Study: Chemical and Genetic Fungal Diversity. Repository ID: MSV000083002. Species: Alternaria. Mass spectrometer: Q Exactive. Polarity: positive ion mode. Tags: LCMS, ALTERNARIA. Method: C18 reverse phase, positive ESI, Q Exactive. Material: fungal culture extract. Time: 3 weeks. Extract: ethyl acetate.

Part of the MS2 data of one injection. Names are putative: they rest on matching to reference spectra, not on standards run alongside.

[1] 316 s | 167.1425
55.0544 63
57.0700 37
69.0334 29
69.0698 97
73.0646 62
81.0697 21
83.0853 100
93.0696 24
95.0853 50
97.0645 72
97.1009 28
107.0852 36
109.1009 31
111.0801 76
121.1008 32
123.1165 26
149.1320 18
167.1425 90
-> Composition C11H19O+; not identified further. Estimated probability 1.00.
Fragment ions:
- 167.1425 precursor
- 149.1320 C11H17+ (loss of H2O)
- 123.1165 C9H15+ (loss of C2H4O)
- 111.0801 C7H11O+ (loss of C4H8)
- 109.1009 C8H13+ (loss of C3H6O)
- 107.0852 C8H11+ (loss of C3H8O)
- 97.1009 C7H13+ (loss of C4H6O)
- 97.0645 C6H9O+ (loss of C5H10)
- 95.0853 C7H11+ (loss of C4H8O)
- 93.0696 C7H9+ (loss of C4H10O)
- 83.0853 C6H11+ (loss of C5H8O)
- 81.0697 C6H9+ (loss of C5H10O)
- 73.0646 C4H9O+ (loss of C7H10)
- 69.0698 C5H9+ (loss of C6H10O)
- 69.0334 C4H5O+ (loss of C7H14)
- 57.0700 C4H9+
- 55.0544 C4H7+

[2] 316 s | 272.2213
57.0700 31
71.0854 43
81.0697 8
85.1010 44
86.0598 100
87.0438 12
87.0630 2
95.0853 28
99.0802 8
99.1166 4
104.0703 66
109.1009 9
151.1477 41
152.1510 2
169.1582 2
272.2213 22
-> Composition C15H30NO3+; not identified further. Likely class: Carboxylic acids and derivatives. Estimated probability 1.00.
Fragment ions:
- 272.2213 precursor
- 151.1477 C11H19+
- 109.1009 C8H13+
- 104.0703 C4H10NO2+
- 99.0802 C6H11O+
- 95.0853 C7H11+
- 87.0438 C4H7O2+
- 86.0598 C4H8NO+
- 85.1010 C6H13+
- 81.0697 C6H9+
- 71.0854 C5H11+
- 57.0700 C4H9+

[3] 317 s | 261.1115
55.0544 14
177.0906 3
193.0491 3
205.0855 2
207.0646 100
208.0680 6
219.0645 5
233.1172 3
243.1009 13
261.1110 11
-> Composition C15H17O4+; not identified further. Estimated probability 1.00.
Fragment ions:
- 261.1110 precursor
- 243.1009 C15H15O3+ (loss of H2O)
- 219.0645 C12H11O4+ (loss of C3H6)
- 207.0646 C11H11O4+ (loss of C4H6)
- 55.0544 C4H7+

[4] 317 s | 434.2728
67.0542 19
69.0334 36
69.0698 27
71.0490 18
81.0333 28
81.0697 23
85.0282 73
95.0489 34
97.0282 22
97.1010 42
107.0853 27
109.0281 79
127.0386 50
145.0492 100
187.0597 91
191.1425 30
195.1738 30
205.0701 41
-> C21H40NO8+; most likely C21H36O8 as [M+NH4]+. No structure assigned. Estimated probability 0.98.
Fragment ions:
- 205.0701 C8H13O6+
- 195.1738 C13H23O+
- 191.1425 C13H19O+
- 187.0597 C8H11O5+
- 145.0492 C6H9O4+
- 127.0386 C6H7O3+
- 109.0281 C6H5O2+
- 107.0853 C8H11+
- 97.1010 C7H13+
- 97.0282 C5H5O2+
- 95.0489 C6H7O+
- 85.0282 C4H5O2+
- 81.0697 C6H9+
- 81.0333 C5H5O+
- 71.0490 C4H7O+
- 69.0698 C5H9+
- 69.0334 C4H5O+
- 67.0542 C5H7+

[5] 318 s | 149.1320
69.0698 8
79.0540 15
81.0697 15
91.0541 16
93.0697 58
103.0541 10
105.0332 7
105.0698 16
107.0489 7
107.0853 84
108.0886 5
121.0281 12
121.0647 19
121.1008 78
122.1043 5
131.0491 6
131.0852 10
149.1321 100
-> Composition C11H17+; not identified further. Estimated probability 1.00. Possibly an in-source product of 1.
Fragment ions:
- 149.1321 precursor
- 107.0853 C8H11+ (loss of C3H6)
- 105.0698 C8H9+ (loss of C3H8)
- 93.0697 C7H9+ (loss of C4H8)
- 91.0541 C7H7+ (loss of C4H10)
- 81.0697 C6H9+ (loss of C5H8)
- 79.0540 C6H7+ (loss of C5H10)
- 69.0698 C5H9+ (loss of C6H8)

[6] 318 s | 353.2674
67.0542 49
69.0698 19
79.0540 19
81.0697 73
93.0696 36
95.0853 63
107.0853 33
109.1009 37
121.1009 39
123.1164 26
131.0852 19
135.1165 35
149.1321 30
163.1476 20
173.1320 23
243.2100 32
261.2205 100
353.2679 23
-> Composition C21H37O4+; not identified further. Likely class: Fatty Acyls. Estimated probability 1.00.
Fragment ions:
- 353.2679 precursor
- 261.2205 C18H29O+ (loss of C3H8O3)
- 243.2100 C18H27+
- 173.1320 C13H17+
- 163.1476 C12H19+
- 149.1321 C11H17+
- 135.1165 C10H15+
- 131.0852 C10H11+
- 123.1164 C9H15+
- 109.1009 C8H13+
- 107.0853 C8H11+
- 95.0853 C7H11+
- 93.0696 C7H9+
- 81.0697 C6H9+
- 79.0540 C6H7+
- 69.0698 C5H9+
- 67.0542 C5H7+

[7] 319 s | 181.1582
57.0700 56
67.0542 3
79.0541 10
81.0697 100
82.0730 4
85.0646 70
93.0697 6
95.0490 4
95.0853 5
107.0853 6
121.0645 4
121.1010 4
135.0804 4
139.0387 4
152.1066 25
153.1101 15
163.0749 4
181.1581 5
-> Composition C12H21O+; not identified further. Estimated probability 0.99.
Fragment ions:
- 181.1581 precursor
- 107.0853 C8H11+ (loss of C4H10O)
- 95.0853 C7H11+ (loss of C5H10O)
- 95.0490 C6H7O+ (loss of C6H14)
- 93.0697 C7H9+ (loss of C5H12O)
- 85.0646 C5H9O+ (loss of C7H12)
- 81.0697 C6H9+
- 79.0541 C6H7+
- 57.0700 C4H9+

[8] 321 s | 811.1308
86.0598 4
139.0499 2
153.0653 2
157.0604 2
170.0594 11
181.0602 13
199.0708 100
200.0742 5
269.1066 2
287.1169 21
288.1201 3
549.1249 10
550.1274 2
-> No confident match or formula.

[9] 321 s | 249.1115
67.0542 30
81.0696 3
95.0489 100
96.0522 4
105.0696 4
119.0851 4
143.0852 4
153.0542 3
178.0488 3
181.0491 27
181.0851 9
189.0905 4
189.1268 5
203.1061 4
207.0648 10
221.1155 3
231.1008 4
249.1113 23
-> Composition C14H17O4+; not identified further. Estimated probability 1.00.
Fragment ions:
- 249.1113 precursor
- 231.1008 C14H15O3+ (loss of H2O)
- 207.0648 C11H11O4+ (loss of C3H6)
- 181.0851 C10H13O3+ (loss of C4H4O)
- 181.0491 C9H9O4+ (loss of C5H8)
- 105.0696 C8H9+
- 95.0489 C6H7O+
- 67.0542 C5H7+

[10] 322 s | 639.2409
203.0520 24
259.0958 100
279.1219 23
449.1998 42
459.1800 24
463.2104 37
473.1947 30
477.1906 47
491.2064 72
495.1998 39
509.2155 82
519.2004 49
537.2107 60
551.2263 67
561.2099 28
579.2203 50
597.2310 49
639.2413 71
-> [M+H]+ of C34H38O12; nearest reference CC(=O)OC1(C)C(=O)C2=COC3(C=C2C(=C2C(=O)C(C)(OC(C)=O)C(=O)C4=COC5(CCCC(C)O5)CC42)C1=O)CCCC(C)O3, or a close isomer.
Fragment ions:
- 639.2413 precursor
- 597.2310 C32H37O11+ (loss of C2H2O)
- 579.2203 C32H35O10+ (loss of C2H4O2)
- 561.2099 C32H33O9+ (loss of C2H6O3)
- 551.2263 C31H35O9+ (loss of C3H4O3)
- 537.2107 C30H33O9+
- 519.2004 C30H31O8+
- 509.2155 C29H33O8+
- 495.1998 C28H31O8+
- 491.2064 C29H31O7+
- 477.1906 C28H29O7+
- 473.1947 C29H29O6+
- 463.2104 C28H31O6+
- 259.0958 C15H15O4+

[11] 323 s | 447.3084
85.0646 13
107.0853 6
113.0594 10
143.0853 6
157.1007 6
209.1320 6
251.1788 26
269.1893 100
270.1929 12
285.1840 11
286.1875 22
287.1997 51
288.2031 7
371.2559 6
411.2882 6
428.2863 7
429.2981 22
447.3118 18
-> Composition C27H43O5+; not identified further. Likely class: Steroids and steroid derivatives. Estimated probability 0.94.
Fragment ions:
- 447.3118 precursor
- 429.2981 C27H41O4+ (loss of H2O)
- 411.2882 C27H39O3+ (loss of 2 H2O)
- 371.2559 C24H35O3+ (loss of C3H8O2)
- 287.1997 C19H27O2+
- 285.1840 C19H25O2+
- 269.1893 C19H25O+
- 209.1320 C16H17+
- 157.1007 C12H13+
- 143.0853 C11H11+
- 113.0594 C6H9O2+
- 107.0853 C8H11+
- 85.0646 C5H9O+

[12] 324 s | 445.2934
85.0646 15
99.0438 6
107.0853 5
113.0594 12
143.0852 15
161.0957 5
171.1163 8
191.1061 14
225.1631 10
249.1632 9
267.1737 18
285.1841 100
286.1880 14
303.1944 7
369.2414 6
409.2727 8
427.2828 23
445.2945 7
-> Composition C27H41O5+; not identified further. Likely class: Steroids and steroid derivatives. Estimated probability 1.00.
Fragment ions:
- 445.2945 precursor
- 427.2828 C27H39O4+ (loss of H2O)
- 409.2727 C27H37O3+ (loss of 2 H2O)
- 369.2414 C24H33O3+ (loss of C3H8O2)
- 303.1944 C19H27O3+
- 285.1841 C19H25O2+
- 267.1737 C19H23O+
- 225.1631 C17H21+
- 191.1061 C12H15O2+
- 171.1163 C13H15+
- 161.0957 C11H13O+
- 143.0852 C11H11+
- 113.0594 C6H9O2+
- 107.0853 C8H11+
- 99.0438 C5H7O2+
- 85.0646 C5H9O+

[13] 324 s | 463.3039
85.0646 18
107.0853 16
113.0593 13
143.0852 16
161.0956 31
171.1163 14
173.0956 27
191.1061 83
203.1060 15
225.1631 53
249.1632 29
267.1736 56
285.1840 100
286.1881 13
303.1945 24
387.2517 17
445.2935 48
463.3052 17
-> Composition C27H43O6+; not identified further. Likely class: Steroids and steroid derivatives. Estimated probability 1.00.
Fragment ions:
- 463.3052 precursor
- 445.2935 C27H41O5+ (loss of H2O)
- 387.2517 C24H35O4+ (loss of C3H8O2)
- 303.1945 C19H27O3+
- 285.1840 C19H25O2+
- 249.1632 C19H21+
- 225.1631 C17H21+
- 203.1060 C13H15O2+
- 191.1061 C12H15O2+
- 173.0956 C12H13O+
- 171.1163 C13H15+
- 161.0956 C11H13O+
- 143.0852 C11H11+
- 113.0593 C6H9O2+
- 107.0853 C8H11+
- 85.0646 C5H9O+

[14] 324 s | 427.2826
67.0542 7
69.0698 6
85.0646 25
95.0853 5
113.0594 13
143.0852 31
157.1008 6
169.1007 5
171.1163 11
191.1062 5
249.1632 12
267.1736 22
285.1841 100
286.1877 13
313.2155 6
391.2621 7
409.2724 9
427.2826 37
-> Composition C27H39O4+; not identified further. Estimated probability 1.00.
Fragment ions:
- 427.2826 precursor
- 409.2724 C27H37O3+ (loss of H2O)
- 391.2621 C27H35O2+ (loss of 2 H2O)
- 313.2155 C21H29O2+
- 285.1841 C19H25O2+
- 267.1736 C19H23O+
- 249.1632 C19H21+
- 191.1062 C12H15O2+
- 171.1163 C13H15+
- 169.1007 C13H13+
- 157.1008 C12H13+
- 143.0852 C11H11+
- 113.0594 C6H9O2+
- 95.0853 C7H11+
- 85.0646 C5H9O+
- 69.0698 C5H9+
- 67.0542 C5H7+

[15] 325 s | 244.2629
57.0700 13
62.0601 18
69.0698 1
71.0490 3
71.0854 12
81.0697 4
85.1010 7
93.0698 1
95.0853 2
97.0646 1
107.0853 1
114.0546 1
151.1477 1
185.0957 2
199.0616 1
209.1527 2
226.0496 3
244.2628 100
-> C15H34NO+; most likely C15H33NO as [M+H]+. No structure assigned. Estimated probability 0.91.
Candidates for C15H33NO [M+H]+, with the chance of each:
- 2-(tridecan-2-ylamino)ethanol, CCCCCCCCCCCC(C)NCCO (0.14)
- none of these (0.86)
Fragment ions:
- 244.2628 precursor
- 95.0853 C7H11+
- 85.1010 C6H13+
- 81.0697 C6H9+
- 71.0854 C5H11+
- 71.0490 C4H7O+
- 69.0698 C5H9+
- 62.0601 C2H8NO+
- 57.0700 C4H9+

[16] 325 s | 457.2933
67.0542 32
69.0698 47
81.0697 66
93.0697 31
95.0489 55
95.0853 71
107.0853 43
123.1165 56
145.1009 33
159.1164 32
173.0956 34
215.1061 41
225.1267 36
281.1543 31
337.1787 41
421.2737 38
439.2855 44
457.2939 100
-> Ion formula probably C28H41O5+. Estimated probability 0.88.
Fragment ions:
- 457.2939 precursor
- 421.2737 C28H37O3+ (loss of 2 H2O)
- 225.1267 C16H17O+
- 215.1061 C14H15O2+
- 173.0956 C12H13O+
- 159.1164 C12H15+
- 145.1009 C11H13+
- 123.1165 C9H15+
- 107.0853 C8H11+
- 95.0853 C7H11+
- 95.0489 C6H7O+
- 93.0697 C7H9+
- 81.0697 C6H9+
- 69.0698 C5H9+
- 67.0542 C5H7+

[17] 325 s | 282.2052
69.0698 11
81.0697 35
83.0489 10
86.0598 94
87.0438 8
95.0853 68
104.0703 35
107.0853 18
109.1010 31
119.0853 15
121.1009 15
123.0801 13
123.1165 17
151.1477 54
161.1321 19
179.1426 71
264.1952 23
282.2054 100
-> Composition C16H28NO3+; not identified further. Estimated probability 0.99.
Fragment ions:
- 282.2054 precursor
- 264.1952 C16H26NO2+ (loss of H2O)
- 179.1426 C12H19O+
- 161.1321 C12H17+
- 151.1477 C11H19+
- 123.1165 C9H15+
- 123.0801 C8H11O+
- 119.0853 C9H11+
- 109.1010 C8H13+
- 107.0853 C8H11+
- 104.0703 C4H10NO2+
- 95.0853 C7H11+
- 87.0438 C4H7O2+
- 86.0598 C4H8NO+
- 83.0489 C5H7O+
- 81.0697 C6H9+
- 69.0698 C5H9+

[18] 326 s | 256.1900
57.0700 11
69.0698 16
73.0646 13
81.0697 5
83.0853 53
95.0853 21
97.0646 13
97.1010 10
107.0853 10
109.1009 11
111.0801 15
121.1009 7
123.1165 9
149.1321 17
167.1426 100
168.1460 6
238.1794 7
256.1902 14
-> Composition C14H26NO3+; not identified further. Estimated probability 1.00.
Fragment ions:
- 256.1902 precursor
- 238.1794 C14H24NO2+ (loss of H2O)
- 167.1426 C11H19O+ (loss of C3H7NO2)
- 149.1321 C11H17+
- 123.1165 C9H15+
- 111.0801 C7H11O+
- 109.1009 C8H13+
- 107.0853 C8H11+
- 97.1010 C7H13+
- 97.0646 C6H9O+
- 95.0853 C7H11+
- 83.0853 C6H11+
- 81.0697 C6H9+
- 73.0646 C4H9O+
- 69.0698 C5H9+
- 57.0700 C4H9+

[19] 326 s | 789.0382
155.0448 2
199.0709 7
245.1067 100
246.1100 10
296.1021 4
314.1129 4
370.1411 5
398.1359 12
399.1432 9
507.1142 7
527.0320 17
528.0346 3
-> Not annotated.

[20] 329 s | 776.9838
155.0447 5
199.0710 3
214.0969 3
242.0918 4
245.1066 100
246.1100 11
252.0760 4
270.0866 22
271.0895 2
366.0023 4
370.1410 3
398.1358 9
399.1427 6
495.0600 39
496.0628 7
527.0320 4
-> Not annotated.

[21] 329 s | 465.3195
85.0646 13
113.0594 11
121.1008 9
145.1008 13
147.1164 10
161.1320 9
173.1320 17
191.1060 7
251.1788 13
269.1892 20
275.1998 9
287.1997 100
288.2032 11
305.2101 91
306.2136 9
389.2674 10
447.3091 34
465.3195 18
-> Composition C27H45O6+; not identified further. Likely class: Steroids and steroid derivatives. Estimated probability 1.00.
Fragment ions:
- 465.3195 precursor
- 447.3091 C27H43O5+ (loss of H2O)
- 389.2674 C24H37O4+ (loss of C3H8O2)
- 305.2101 C19H29O3+
- 287.1997 C19H27O2+
- 275.1998 C18H27O2+
- 251.1788 C19H23+
- 191.1060 C12H15O2+
- 173.1320 C13H17+
- 161.1320 C12H17+
- 147.1164 C11H15+
- 145.1008 C11H13+
- 113.0594 C6H9O2+
- 85.0646 C5H9O+

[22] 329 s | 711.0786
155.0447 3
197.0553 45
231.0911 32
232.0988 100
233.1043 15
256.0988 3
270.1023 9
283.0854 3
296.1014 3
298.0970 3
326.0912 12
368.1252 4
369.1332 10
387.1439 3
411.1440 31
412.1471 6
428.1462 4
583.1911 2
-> No confident match or formula.

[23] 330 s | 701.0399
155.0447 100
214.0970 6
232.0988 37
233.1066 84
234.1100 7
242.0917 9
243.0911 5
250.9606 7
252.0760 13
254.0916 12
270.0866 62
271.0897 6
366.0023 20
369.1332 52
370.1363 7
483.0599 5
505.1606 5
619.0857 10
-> Unassigned.

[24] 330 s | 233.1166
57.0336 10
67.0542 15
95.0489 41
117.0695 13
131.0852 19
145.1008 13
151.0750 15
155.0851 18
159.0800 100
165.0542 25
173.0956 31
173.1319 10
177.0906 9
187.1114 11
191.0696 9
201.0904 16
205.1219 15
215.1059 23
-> Composition C14H17O3+; not identified further. Estimated probability 1.00.
Fragment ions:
- 215.1059 C14H15O2+ (loss of H2O)
- 205.1219 C13H17O2+ (loss of CO)
- 201.0904 C13H13O2+ (loss of CH4O)
- 191.0696 C11H11O3+ (loss of C3H6)
- 187.1114 C13H15O+ (loss of CH2O2)
- 177.0906 C11H13O2+ (loss of C3H4O)
- 173.0956 C12H13O+ (loss of C2H4O2)
- 165.0542 C9H9O3+ (loss of C5H8)
- 159.0800 C11H11O+ (loss of C3H6O2)
- 155.0851 C12H11+ (loss of C2H6O3)
- 151.0750 C9H11O2+ (loss of C5H6O)
- 145.1008 C11H13+ (loss of C3H4O3)
- 131.0852 C10H11+
- 117.0695 C9H9+
- 95.0489 C6H7O+
- 67.0542 C5H7+
- 57.0336 C3H5O+

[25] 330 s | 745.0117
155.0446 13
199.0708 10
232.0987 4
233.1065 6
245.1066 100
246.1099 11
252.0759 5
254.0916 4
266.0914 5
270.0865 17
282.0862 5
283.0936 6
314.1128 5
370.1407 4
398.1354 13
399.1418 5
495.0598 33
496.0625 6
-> Not annotated.

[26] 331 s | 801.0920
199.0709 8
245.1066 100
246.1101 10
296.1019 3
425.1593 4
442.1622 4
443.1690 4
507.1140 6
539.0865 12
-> No annotation.

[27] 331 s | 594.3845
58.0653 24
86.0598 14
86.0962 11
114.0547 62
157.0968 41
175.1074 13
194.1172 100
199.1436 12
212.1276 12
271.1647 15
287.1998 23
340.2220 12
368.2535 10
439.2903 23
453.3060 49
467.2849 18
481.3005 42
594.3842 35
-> C30H52N5O7+; most likely C30H51N5O7 as [M+H]+. No structure assigned. Likely class: Peptidomimetics. Estimated probability 0.97.
Candidates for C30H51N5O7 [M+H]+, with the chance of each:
- Destruxin B, CCC(C)C1N=C(O)C2CCCN2C(=O)C(CC(C)C)OC(=O)CCN=C(O)C(C)N(C)C(=O)C(C(C)C)N(C)C1=O (0.10)
- Bursaphelocide-B, CCC(C)C1N=C(O)C2CCCN2C(=O)C(C(C)CC)OC(=O)CCN=C(O)C(C)N(C)C(=O)C(C(C)C)N(C)C1=O (0.05)
- none of these (0.85)
Fragment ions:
- 594.3842 precursor
- 481.3005 C24H41N4O6+
- 467.2849 C23H39N4O6+
- 453.3060 C23H41N4O5+
- 439.2903 C22H39N4O5+
- 368.2535 C19H34N3O4+
- 340.2220 C17H30N3O4+
- 287.1998 C19H27O2+
- 271.1647 C13H23N2O4+
- 212.1276 C11H18NO3+
- 199.1436 C10H19N2O2+
- 194.1172 C11H16NO2+
- 175.1074 C7H15N2O3+
- 157.0968 C7H13N2O2+
- 114.0547 C5H8NO2+
- 86.0962 C5H12N+
- 86.0598 C4H8NO+
- 58.0653 C3H8N+

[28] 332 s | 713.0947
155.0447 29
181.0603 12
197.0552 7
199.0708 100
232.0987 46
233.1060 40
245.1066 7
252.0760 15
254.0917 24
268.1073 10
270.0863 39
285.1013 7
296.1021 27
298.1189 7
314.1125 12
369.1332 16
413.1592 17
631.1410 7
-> Unassigned.

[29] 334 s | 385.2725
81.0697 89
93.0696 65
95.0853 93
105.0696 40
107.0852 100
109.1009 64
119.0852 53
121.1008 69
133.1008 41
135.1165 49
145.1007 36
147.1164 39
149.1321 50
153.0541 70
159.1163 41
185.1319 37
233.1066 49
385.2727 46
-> Composition C25H37O3+; not identified further. Likely class: Prenol lipids. Estimated probability 1.00.
Fragment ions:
- 385.2727 precursor
- 185.1319 C14H17+
- 159.1163 C12H15+
- 153.0541 C8H9O3+
- 149.1321 C11H17+
- 147.1164 C11H15+
- 145.1007 C11H13+
- 135.1165 C10H15+
- 133.1008 C10H13+
- 119.0852 C9H11+
- 109.1009 C8H13+
- 107.0852 C8H11+
- 105.0696 C8H9+
- 95.0853 C7H11+
- 93.0696 C7H9+
- 81.0697 C6H9+
